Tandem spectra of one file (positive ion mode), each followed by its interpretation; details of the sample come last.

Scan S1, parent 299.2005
299.201 ... 999 "precursor" / 171.117 ... 598 "C13H15+" / 119.086 ... 526 "C9H11+" / 81.071 ... 521 "C6H9+" / 95.086 ... 489 "C7H11+" / 99.092 ... 486 / 157.101 ... 461 "C12H13+" / 285.028 ... 449 / 109.102 ... 430 "C8H13+" / 133.101 ... 406 / 121.102 ... 395 / 105.070 ... 374 "C8H9+" / 197.132 ... 371 "C15H17+" / 143.086 ... 361 "C11H11+" / 147.117 ... 360 "C11H15+" / 107.086 ... 346 "C8H11+" / 281.190 ... 310 / 131.085 ... 302 "C10H11+" / 93.070 ... 301 "C7H9+" / 145.101 ... 279 / 100.076 ... 278 / 91.054 ... 276 "C7H7+" / 183.117 ... 268 "C14H15+" / 169.101 ... 258 "C13H13+" / 199.149 ... 249 "C15H19+" / 189.127 ... 245 / 129.070 ... 226 "C10H9+" / 211.148 ... 215 "C16H19+ loss of C4H8O2" / 159.117 ... 213 "C12H15+" / 225.128 ... 211 "C16H17O+ loss of C4H10O" / 159.021 ... 206 / 240.232 ... 205 / 97.102 ... 198 "C7H13+" / 239.143 ... 195 "C17H19O+ loss of C3H8O" / 263.203 ... 191 / 173.133 ... 186 "C13H17+"
-> The ion is C20H27O2+. Retention time: 9.9 min.
Structure candidates, most likely first: CC(C=CC1=CCC2CC1C2(C)C)=CC=CC(C)=CC(=O)O as [M+H]+ (8%); hydroxyretinoate, CC(C=CC1=C(C)C(O)CCC1(C)C)=CC=CC(C)=CC(=O)O as [M+H-H2O]+ (5%); 3,4-didehydroretinoic acid, CC(C=CC1=C(C)C=CCC1(C)C)=CC=CC(C)=CC(=O)O as [M+H]+ (4%); something else (83%)

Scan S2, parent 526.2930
385.273 ... 999 / 91.055 ... 270 "C7H7+" / 93.070 ... 241 "C7H9+" / 79.055 ... 229 "C6H7+" / 105.070 ... 169 "C8H9+" / 81.070 ... 165 "C6H9+" / 119.086 ... 147 "C9H11+" / 95.086 ... 139 "C7H11+" / 131.086 ... 131 "C10H11+" / 107.086 ... 112 "C8H11+" / 117.070 ... 106 "C9H9+" / 133.101 ... 90 / 145.101 ... 84 / 121.101 ... 69 / 129.070 ... 54 "C10H9+" / 143.085 ... 49 "C11H11+" / 159.117 ... 48 "C12H15+" / 95.050 ... 45 "C6H7O+" / 147.117 ... 44 "C11H15+" / 109.101 ... 39 / 157.101 ... 38 / 171.117 ... 30 / 161.132 ... 26 / 173.132 ... 26 / 135.117 ... 24 / 169.101 ... 22 / 354.279 ... 22
-> Level 3: LPE 22:6 | C27H44NO7P | [M+H]+. Retention time: 9.9 min.

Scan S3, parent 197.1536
141.091 ... 999 "C8H13O2+ loss of C4H8" / 197.154 ... 859 "precursor" / 179.107 ... 194 / 141.055 ... 159 / 95.086 ... 107 "C7H11+" / 83.050 ... 60 "C5H7O+" / 97.029 ... 57 "C5H5O2+" / 107.086 ... 52 "C8H11+ loss of C4H10O2" / 133.101 ... 51 / 135.117 ... 50 "C10H15+ loss of C2H6O2" / 123.081 ... 48 "C8H11O+ loss of C4H10O" / 123.044 ... 46 / 95.050 ... 44 "C6H7O+" / 109.102 ... 43 "C8H13+ loss of C4H8O2" / 81.071 ... 42 "C6H9+" / 137.096 ... 42 "C9H13O+ loss of C3H8O" / 151.112 ... 41 "C10H15O+ loss of C2H6O" / 161.096 ... 41 / 182.109 ... 38 / 169.101 ... 33 / 127.076 ... 30 / 99.045 ... 29 / 93.070 ... 24 / 161.133 ... 23 / 109.065 ... 21 / 119.086 ... 20
-> The ion is C12H21O2+. Retention time: 9.9 min.

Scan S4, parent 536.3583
104.107 ... 999 "C5H14NO+" / 536.359 ... 717 "precursor" / 184.073 ... 250 "C9H12O4+•" / 132.102 ... 172 "C6H14NO2+" / 95.086 ... 101 "C7H11+" / 81.070 ... 84 "C6H9+" / 86.097 ... 80 "C5H12N+" / 107.086 ... 77 "C8H11+" / 133.102 ... 73 / 121.102 ... 73 / 119.086 ... 65 "C9H11+" / 147.117 ... 55 "C11H15+" / 395.281 ... 55 "C23H39O5+" / 105.070 ... 54 "C8H9+" / 93.070 ... 53 "C7H9+" / 145.101 ... 53 / 109.101 ... 48 "C8H13+" / 135.080 ... 44 "C9H11O+" / 109.065 ... 44 "C7H9O+" / 123.117 ... 43 "C9H15+" / 91.055 ... 43 "C7H7+" / 157.101 ... 41 "C12H13+" / 135.118 ... 36 / 79.055 ... 36 / 171.117 ... 35 / 137.097 ... 34 / 185.133 ... 34 / 173.133 ... 33 / 149.096 ... 33 / 205.123 ... 32 / 159.117 ... 32 / 501.277 ... 31 / 123.080 ... 30 / 147.081 ... 27 / 177.091 ... 27 / 159.080 ... 27
-> The ion is C30H50NO7+. Retention time: 9.9 min.

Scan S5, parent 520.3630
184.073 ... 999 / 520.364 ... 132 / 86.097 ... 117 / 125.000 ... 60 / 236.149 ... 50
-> No confident match or formula. Retention time: 10.0 min.

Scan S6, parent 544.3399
184.073 ... 999 "C5H15NO4P+" / 104.107 ... 226 "C5H14NO+" / 86.097 ... 148 "C5H12N+" / 125.000 ... 71 "C2H6O4P+" / 544.343 ... 39 "precursor" / 526.331 ... 21
-> lysophosphatidylcholine; LPC 20:4; C28H50NO7P; [M+H]+. The chain is known only by its carbons and double bonds. Retention time: 10.0 min.

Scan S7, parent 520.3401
184.073 ... 999 "C5H15NO4P+" / 86.097 ... 121 "C5H12N+" / 125.000 ... 57 "C2H6O4P+" / 236.149 ... 52 / 104.107 ... 23
-> Lipid: LPC 18:2 (C26H50NO7P, [M+H]+). Retention time: 10.0 min.

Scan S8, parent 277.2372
81.071 ... 999 "C6H9+" / 95.086 ... 301 "C7H11+" / 89.060 ... 258 / 137.060 ... 176 / 121.102 ... 153 / 93.070 ... 133 "C7H9+" / 107.086 ... 124 "C8H11+" / 79.055 ... 113 "C6H7+" / 165.055 ... 109 / 109.102 ... 104 "C8H13+" / 112.113 ... 96 / 151.097 ... 94 "C6H15O4+" / 259.170 ... 89 / 147.044 ... 82 / 221.117 ... 82 / 126.128 ... 79 / 143.154 ... 78 / 214.228 ... 75 / 147.117 ... 73 "C11H15+" / 135.117 ... 72 "C10H15+" / 119.086 ... 71 "C9H11+" / 133.101 ... 70 / 137.132 ... 70 "C10H17+" / 85.102 ... 67 "C6H13+" / 159.117 ... 66 / 199.148 ... 66 / 149.133 ... 64 "C11H17+" / 109.065 ... 63 "C7H9O+" / 105.070 ... 61 "C8H9+" / 161.096 ... 60 / 145.101 ... 59 / 203.107 ... 58 / 231.174 ... 57 / 157.101 ... 52 / 91.055 ... 49 "C7H7+" / 171.117 ... 48
-> Likely formula C15H32O4 ([M+H]+, ion C15H33O4+). Retention time: 10.0 min.

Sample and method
Source given for the study: environmental samples
Acquired on: Q Exactive
Preparation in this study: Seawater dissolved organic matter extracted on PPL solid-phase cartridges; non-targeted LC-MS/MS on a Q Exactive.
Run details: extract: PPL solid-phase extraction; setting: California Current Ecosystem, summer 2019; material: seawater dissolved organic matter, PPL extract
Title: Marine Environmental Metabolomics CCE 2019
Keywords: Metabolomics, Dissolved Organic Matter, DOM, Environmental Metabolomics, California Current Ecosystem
